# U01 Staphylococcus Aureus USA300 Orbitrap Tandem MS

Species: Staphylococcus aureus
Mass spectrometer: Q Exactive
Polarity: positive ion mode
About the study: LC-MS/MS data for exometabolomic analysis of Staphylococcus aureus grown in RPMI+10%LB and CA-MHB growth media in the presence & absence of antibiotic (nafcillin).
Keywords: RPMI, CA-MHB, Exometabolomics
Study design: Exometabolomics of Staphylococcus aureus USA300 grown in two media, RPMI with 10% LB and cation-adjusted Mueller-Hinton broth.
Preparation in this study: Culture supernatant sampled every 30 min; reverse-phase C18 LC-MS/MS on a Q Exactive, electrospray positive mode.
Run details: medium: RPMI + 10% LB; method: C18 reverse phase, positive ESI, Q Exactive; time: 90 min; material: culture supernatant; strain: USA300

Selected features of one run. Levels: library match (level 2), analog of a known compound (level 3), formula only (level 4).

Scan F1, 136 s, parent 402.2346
72.0810, 100 C4H10N+
73.0844, 5
86.0965, 26 C5H12N+
129.1026, 11 C6H13N2O+
133.0611, 51 C4H9N2O3+
171.1129, 26 C8H15N2O2+
225.1598, 10 C12H21N2O2+
232.1292, 14 C9H18N3O4+
270.1811, 12 C13H24N3O3+
402.2344, 5 precursor
Result: Likely formula C17H31N5O6 ([M+H]+, ion C17H32N5O6+). (p = 1.00).
Chance of each structure for C17H31N5O6 [M+H]+: CCC(C)C(N)C(=O)NCC(=O)NC(C(=O)NC(CC(N)=O)C(=O)O)C(C)C (in silico) (10%); CC(C)CC(N)C(=O)NCC(=O)NC(C(=O)NC(CC(N)=O)C(=O)O)C(C)C (in silico) (6%); none of these (84%)

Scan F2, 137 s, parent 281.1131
70.0654, 27
88.0394, 38 C3H6NO2+
120.0810, 100 C8H10N+ phenylalanine immonium
129.1026, 21
166.0864, 86 C9H12NO2+ from *NC(Cc1ccccc1)C(=O)O
175.0868, 27 C10H11N2O+
200.0712, 31 C12H10NO2+ (loss of CH7NO3)
221.0920, 16 C11H13N2O3+ from *C(N)C(=O)NC(Cc1ccccc1)C(=O)O
235.1079, 31 C12H15N2O3+ (loss of CH2O2)
246.0761, 22 C13H12NO4+ (loss of H2O + NH3)
Result: [M+H]+, C13H16N2O5, c1cccc(CC(NC(=O)C(N)CC(=O)O)C(=O)O)c1, Asp-Phe [level 2]

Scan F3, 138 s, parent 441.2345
70.0654, 87 C4H8N+
116.0708, 32 C5H10NO2+
169.1337, 100 C9H17N2O+
170.1370, 9
188.0710, 10 C11H10NO2+
197.1290, 53 C10H17N2O2+
227.1027, 67 C10H15N2O4+
326.1711, 36 C15H24N3O5+
327.1743, 9
441.2345, 14 precursor
Result: Likely formula C20H32N4O7 ([M+H]+, ion C20H33N4O7+). (p = 0.97).
Chance of each structure for C20H32N4O7 [M+H]+: CC(C)C(NC(=O)C1CCCN1)C(=O)NC(CCC(=O)O)C(=O)N1CCCC1C(=O)O (in silico) (22%); none of these (78%)

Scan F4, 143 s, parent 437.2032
70.0654, 85 C4H8N+
84.0809, 2
86.0965, 10 C5H12N+
110.0715, 8 C5H8N3+
129.1027, 4 C6H13N2O+
136.0762, 21 C8H10NO+
203.1033, 100 C8H15N2O4+
204.1066, 13
207.1134, 9 C11H15N2O2+
217.1184, 9 C9H17N2O4+
Result: Likely formula C20H28N4O7 ([M+H]+, ion C20H29N4O7+). (p = 0.98).
Chance of each structure for C20H28N4O7 [M+H]+: CC(NC(=O)C(N)Cc1ccc(O)cc1)C(=O)N1CCCC1C(=O)NC(CO)C(=O)O (in silico) (10%); CC(N)C(=O)NC(Cc1ccc(O)cc1)C(=O)N1CCCC1C(=O)NC(CO)C(=O)O (in silico) (6%); none of these (84%)

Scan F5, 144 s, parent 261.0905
56.0500, 24
70.0654, 18
84.0445, 62 C4H6NO+ from *C1CCC(=O)N1
86.0965, 28 C5H12N+
104.0530, 31 C4H10NS+
133.0322, 25 C5H9O2S+ from *C(CCSC)C(=O)O
150.0586, 77 C5H12NO2S+ from *NC(CCSC)C(=O)O
167.0817, 100 C8H11N2O2+ (loss of C2H6O2S)
213.0874, 56 C9H13N2O4+ (loss of CH4S)
261.0900, 15 precursor
Result: Level 2: PyroGlu-Met | C10H16N2O4S | [M+H]+ | CSCCC(NC(=O)C1CCC(=O)N1)C(=O)O

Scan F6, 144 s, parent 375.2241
72.0811, 100 C4H10N+
86.0965, 38 C5H12N+
129.1026, 17 C6H13N2O+
143.1183, 12 C7H15N2O+
157.0973, 10 C7H13N2O2+
171.1130, 21 C8H15N2O2+
205.1188, 16 C8H17N2O4+
217.0820, 8 C8H13N2O5+
225.1600, 9 C12H21N2O2+
270.1814, 10 C13H24N3O3+
Result: Ion formula C16H31N4O6+; adduct and structure open. (p = 0.90)

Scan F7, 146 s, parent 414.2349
70.0654, 45 C4H8N+
71.0687, 2
86.0965, 7 C5H12N+
130.0502, 8 C5H8NO3+
143.1182, 11 C7H15N2O+
147.0767, 39 C5H11N2O3+
148.0798, 2
227.1026, 8 C10H15N2O4+
244.1292, 100 C10H18N3O4+
245.1329, 11
Result: Likely formula C18H31N5O6 ([M+H]+, ion C18H32N5O6+). (p = 1.00).
Chance of each structure for C18H31N5O6 [M+H]+: CC(C)CC(NC(=O)CN)C(=O)N1CCCC1C(=O)NC(CCC(N)=O)C(=O)O (in silico) (6%); CCC(C)C(NC(=O)CN)C(=O)N1CCCC1C(=O)NC(CCC(N)=O)C(=O)O (in silico) (5%); none of these (89%)

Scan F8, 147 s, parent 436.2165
70.0654, 21 C4H8N+
84.0810, 6 C5H10N+
110.0714, 10 C5H8N3+
129.1026, 6 C6H13N2O+
203.1034, 15 C8H15N2O4+
211.1057, 12 C8H16N2NaO3+
308.1583, 38 C13H23N3NaO4+
391.1958, 18 C17H28N4NaO5+ (loss of CH3NO)
419.1901, 11 C18H28N4NaO6+ (loss of NH3)
436.2170, 100 precursor
Result: Likely formula C18H31N5O6 ([M+Na]+, ion C18H31N5NaO6+). (p = 0.98)

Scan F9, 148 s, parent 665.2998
60.0448, 23 C2H6NO+
86.0965, 66 C5H12N+
102.0552, 18 C4H8NO2+
126.0553, 19 C6H8NO2+
154.0500, 19 C7H8NO3+
171.0767, 23 C7H11N2O3+
173.1288, 34 C8H17N2O2+
189.0874, 79 C7H13N2O4+
199.0719, 29 C8H11N2O4+
217.0820, 100 C8H13N2O5+
Result: Likely formula C26H44N6O14 ([M+H]+, ion C26H45N6O14+). (p = 0.92)

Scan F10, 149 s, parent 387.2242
70.0654, 54 C4H8N+
72.0810, 11 C4H10N+
84.0810, 9 C5H10N+
86.0966, 12 C5H12N+
101.0711, 4 C4H9N2O+
110.0714, 4 C5H8N3+
129.1026, 5 C6H13N2O+
173.1289, 16 C8H17N2O2+
187.1082, 100 C8H15N2O3+
188.1118, 7
Result: Likely formula C17H30N4O6 ([M+H]+, ion C17H31N4O6+). (p = 0.98).
Chance of each structure for C17H30N4O6 [M+H]+: CC(NC(=O)C1CCCN1C(=O)C(NC(=O)C(N)C(C)O)C(C)C)C(=O)O (in silico) (21%); none of these (79%)

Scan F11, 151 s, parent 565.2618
70.0654, 100 C4H8N+
136.0760, 17 C8H10NO+
145.0610, 13 C5H9N2O3+
157.0971, 32 C7H13N2O2+
185.0926, 33 C8H13N2O3+
207.1132, 14 C11H15N2O2+
234.1088, 16 C8H16N3O5+
313.1508, 5
331.1612, 77 C13H23N4O6+
332.1639, 12
Result: Likely formula C25H36N6O9 ([M+H]+, ion C25H37N6O9+). Class: Polypeptides. (p = 0.99).
Chance of each structure for C25H36N6O9 [M+H]+: CC(N)C(=O)NC(Cc1ccc(O)cc1)C(=O)N1CCCC1C(=O)NC(CO)C(=O)NCC(=O)NC(C)C(=O)O (in silico) (17%); none of these (83%)

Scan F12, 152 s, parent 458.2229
70.0654, 100 C4H8N+
72.0810, 17 C4H10N+
84.0445, 11 C4H6NO+
84.0810, 13 C5H10N+
86.0966, 32 C5H12N+
129.1027, 14 C6H13N2O+
185.0926, 11 C8H13N2O3+
201.1242, 20 C9H17N2O3+
213.0876, 23 C9H13N2O4+
230.1136, 79 C9H16N3O4+
Result: Ion formula C19H32N5O8+; adduct and structure open. Class: Polypeptides. (p = 1.00)

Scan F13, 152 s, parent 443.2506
70.0654, 95 C4H8N+
72.0811, 13 C4H10N+
84.0808, 11 C5H10N+
86.0965, 32 C5H12N+
129.1025, 13 C6H13N2O+
130.0504, 12 C5H8NO3+
147.0767, 41 C5H11N2O3+
173.1289, 13 C8H17N2O2+
231.0976, 70 C9H15N2O5+
244.1293, 100 C10H18N3O4+
Result: Ion formula C20H35N4O7+; adduct and structure open. Possibly formed in the source. (p = 1.00)

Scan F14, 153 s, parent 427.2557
70.0654, 100 C4H8N+
84.0808, 9 C5H10N+
86.0965, 27 C5H12N+
110.0715, 15 C5H8N3+
129.1026, 11 C6H13N2O+
183.1496, 21 C10H19N2O+
211.1443, 24 C11H19N2O2+
217.1183, 23 C9H17N2O4+
244.1293, 27 C10H18N3O4+
314.1707, 19 C14H24N3O5+
Result: Likely formula C20H34N4O6 ([M+H]+, ion C20H35N4O6+). Class: Polypeptides. (p = 0.99).
Chance of each structure for C20H34N4O6 [M+H]+: CCC(C)C(N)C(=O)N1CCCC1C(=O)N1CCCC1C(=O)NC(C(=O)O)C(C)O (in silico) (5%); CC(C)CC(N)C(=O)N1CCCC1C(=O)N1CCCC1C(=O)NC(C(=O)O)C(C)O (in silico) (5%); none of these (90%)

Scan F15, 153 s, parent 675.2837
70.0654, 100 C4H8N+
72.0810, 23 C4H10N+
157.0972, 23 C7H13N2O2+
185.0925, 35 C8H13N2O3+
199.0720, 8 C8H11N2O4+
227.0663, 10 C9H11N2O5+
235.0925, 27 C8H15N2O6+
245.0769, 15 C9H13N2O6+
332.1453, 89 C13H22N3O7+
333.1487, 15
Result: Ion formula C27H43N6O14+; adduct and structure open. (p = 0.92)

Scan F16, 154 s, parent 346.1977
70.0654, 15 C4H8N+
72.0810, 100 C4H10N+
86.0965, 96 C5H12N+
102.0551, 14 C4H8NO2+
118.0865, 15 C5H12NO2+
183.1133, 26 C9H15N2O2+
199.1811, 38 C11H23N2O+
201.1241, 55 C9H17N2O3+
227.1756, 16 C12H23N2O2+
229.1184, 63 C10H17N2O4+
Result: Likely formula C15H27N3O6 ([M+H]+, ion C15H28N3O6+). (p = 0.98)

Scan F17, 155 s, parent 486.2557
70.0654, 57 C4H8N+
84.0445, 15 C4H6NO+
84.0809, 10 C5H10N+
102.0551, 12 C4H8NO2+
129.0661, 27 C5H9N2O2+
147.0768, 8 C5H11N2O3+
229.1547, 100 C11H21N2O3+
230.1582, 10
240.0979, 10 C10H14N3O4+
258.1086, 8 C10H16N3O5+
Result: Ion formula C21H36N5O8+; adduct and structure open. (p = 1.00)

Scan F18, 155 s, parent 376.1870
70.0654, 100 C4H8N+
71.0687, 4
116.0708, 24 C5H10NO2+
136.0761, 21 C8H10NO+
137.0794, 2
233.1284, 62 C13H17N2O2+
234.1320, 9
261.1234, 27 C14H17N2O3+
262.1270, 4
279.1340, 5 C14H19N2O4+ (loss of C5H7NO)
Result: Likely formula C19H25N3O5 ([M+H]+, ion C19H26N3O5+). (p = 1.00).
Chance of each structure for C19H25N3O5 [M+H]+: Pro-Tyr-Pro, O=C(NC(Cc1ccc(O)cc1)C(=O)N1CCCC1C(=O)O)C1CCCN1 (46%); Tyr-Pro-Pro, NC(Cc1ccc(O)cc1)C(=O)N1CCCC1C(=O)N1CCCC1C(=O)O (6%); none of these (48%)

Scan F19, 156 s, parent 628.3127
56.0499, 36 C3H6N+
70.0654, 85 C4H8N+
84.0809, 45 C5H10N+
104.0529, 97 C4H10NS+
129.1025, 56 C6H13N2O+
130.0866, 18 C6H12NO2+
147.1131, 48 C6H15N2O2+
226.1550, 35 C11H20N3O2+
244.1655, 100 C11H22N3O3+
314.1168, 45
Result: Ion formula C27H46N7O8S+; adduct and structure open. (p = 0.91)

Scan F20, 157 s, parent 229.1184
70.0654, 29 C4H8N+
72.0810, 15 C4H10N+
84.0809, 18 C5H10N+
86.0965, 47 C5H12N+
116.0709, 35 C5H10NO2+
129.1026, 32 C6H13N2O+
141.1026, 90 C7H13N2O+ (loss of C3H4O3)
169.0973, 15 C8H13N2O2+ (loss of C2H4O2)
211.1081, 100 C10H15N2O3+ (loss of H2O)
212.1113, 12
Result: Ion formula C10H17N2O4+; adduct and structure open. (p = 1.00)

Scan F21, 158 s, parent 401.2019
70.0654, 62 C4H8N+
72.0811, 100 C4H10N+
84.0445, 15 C4H6NO+
84.0809, 25 C5H10N+
86.0965, 59 C5H12N+
110.0714, 7 C5H8N3+
116.0709, 20 C5H10NO2+
129.1026, 27 C6H13N2O+
159.0766, 14 C6H11N2O3+
171.1129, 7 C8H15N2O2+
Result: Likely formula C17H28N4O7 ([M+H]+, ion C17H29N4O7+). Class: Carboxylic acids and derivatives. (p = 0.98)

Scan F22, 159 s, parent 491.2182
70.0654, 51 C4H8N+
154.0500, 4 C7H8NO3+
171.0765, 9 C7H11N2O3+
182.0452, 49 C8H8NO4+
183.0485, 4
183.1496, 7 C10H19N2O+
229.1547, 100 C11H21N2O3+
230.1584, 12
246.0431, 6 C9H12NO5S+
263.0696, 14 C9H15N2O5S+
Result: Ion formula C20H35N4O8S+; adduct and structure open. Class: Polypeptides. (p = 1.00)

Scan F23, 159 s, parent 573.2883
70.0654, 100 C4H8N+
86.0965, 26 C5H12N+
199.1084, 55 C9H15N2O3+
216.0980, 10 C8H14N3O4+
217.0818, 9 C8H13N2O5+
227.1027, 86 C10H15N2O4+
228.1343, 7 C10H18N3O3+
234.1083, 8 C8H16N3O5+
329.1820, 9
340.1873, 15 C16H26N3O5+
Result: Likely formula C24H40N6O10 ([M+H]+, ion C24H41N6O10+). Class: Polypeptides. (p = 0.98).
Chance of each structure for C24H40N6O10 [M+H]+: CC(C)CC(NC(=O)C(CCC(=O)O)NC(=O)C1CCCN1)C(=O)NC(CC(N)=O)C(=O)NC(C(=O)O)C(C)O (in silico) (9%); CCC(C)C(NC(=O)C(CCC(=O)O)NC(=O)C1CCCN1)C(=O)NC(CC(N)=O)C(=O)NC(C(=O)O)C(C)O (in silico) (3%); none of these (88%)

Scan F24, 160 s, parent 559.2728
70.0654, 30 C4H8N+
84.0808, 1
86.0965, 21 C5H12N+
130.0502, 5 C5H8NO3+
147.0767, 25 C5H11N2O3+
148.0803, 1
185.0558, 1
227.1027, 7 C10H15N2O4+
244.1292, 100 C10H18N3O4+
245.1332, 11
Result: Ion formula C23H39N6O10+; adduct and structure open. (p = 0.98)

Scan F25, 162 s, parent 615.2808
70.0654, 93 C4H8N+
84.0809, 15 C5H10N+
129.1025, 31 C6H13N2O+
150.0585, 22 C5H12NO2S+
181.0974, 9 C9H13N2O2+
209.0923, 8 C10H13N2O3+
222.1237, 13 C11H16N3O2+
240.1343, 10 C11H18N3O3+
247.1111, 100 C10H19N2O3S+
248.1149, 11
Result: Likely formula C26H42N6O9S ([M+H]+, ion C26H43N6O9S+). Class: Polypeptides. (p = 0.97).
Chance of each structure for C26H42N6O9S [M+H]+: CSCCC(NC(=O)C1CCCN1C(=O)C(CCC(=O)O)NC(=O)C(CCCCN)NC(=O)C1CCC(=O)N1)C(=O)O (in silico) (21%); none of these (79%)

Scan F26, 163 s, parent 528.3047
70.0654, 100 C4H8N+
86.0965, 24 C5H12N+
118.0863, 14 C5H12NO2+
129.1026, 11 C6H13N2O+
183.1496, 57 C10H19N2O+
211.1446, 39 C11H19N2O2+
215.1388, 14 C10H19N2O3+
217.1182, 69 C9H17N2O4+
312.1918, 24 C15H26N3O4+
318.1658, 22 C13H24N3O6+
Result: Likely formula C24H41N5O8 ([M+H]+, ion C24H42N5O8+). (p = 0.95).
Chance of each structure for C24H41N5O8 [M+H]+: CCC(C)C(NC(=O)C1CCCN1)C(=O)NC(C(=O)N1CCCC1C(=O)NC(C(=O)O)C(C)O)C(C)O (in silico) (7%); CC(C)CC(NC(=O)C1CCCN1)C(=O)NC(C(=O)N1CCCC1C(=O)NC(C(=O)O)C(C)O)C(C)O (in silico) (3%); none of these (90%)

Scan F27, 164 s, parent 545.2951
70.0654, 38 C4H8N+
86.0965, 26 C5H12N+
130.0504, 6 C5H8NO3+
147.0767, 28 C5H11N2O3+
226.1187, 4 C10H16N3O3+
227.1026, 6 C10H15N2O4+
230.1135, 5 C9H16N3O4+
244.1292, 100 C10H18N3O4+
245.1329, 10
345.1765, 4
Result: Likely formula C23H40N6O9 ([M+H]+, ion C23H41N6O9+). (p = 0.97)

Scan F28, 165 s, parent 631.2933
60.0448, 16 C2H6NO+
70.0654, 100 C4H8N+
86.0965, 23 C5H12N+
157.0973, 14 C7H13N2O2+
185.0926, 13 C8H13N2O3+
199.1083, 43 C9H15N2O3+
227.1028, 52 C10H15N2O4+
229.1180, 21 C10H17N2O4+
344.1817, 72 C15H26N3O6+
345.1858, 13
Result: Likely formula C26H42N6O12 ([M+H]+, ion C26H43N6O12+). Class: Polypeptides. (p = 0.95)

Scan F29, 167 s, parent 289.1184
70.0654, 6 C4H8N+
72.0811, 5 C4H10N+
84.0809, 3
86.0965, 4 C5H12N+
120.0810, 3
129.1025, 11
134.0604, 18 C8H8NO+
152.0708, 100 C8H10NO2+
153.0741, 9
289.1182, 2 precursor
Result: C15H17N2O4+ fits the precursor and fragments; [M+H]+ of C15H16N2O4. Structure not assigned.

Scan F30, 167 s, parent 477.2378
69.0338, 15 C4H5O+
70.0654, 72 C4H8N+
74.0604, 11 C3H8NO+
84.0809, 11 C5H10N+
150.0551, 29 C8H8NO2+
151.0630, 25 C8H9NO2+•
157.0972, 15 C7H13N2O2+
214.0536, 33 C9H12NO3S+
229.1547, 100 C11H21N2O3+
249.0903, 39 C9H17N2O4S+
Result: Ion formula C20H37N4O7S+; adduct and structure open. Class: Polypeptides. (p = 0.97)
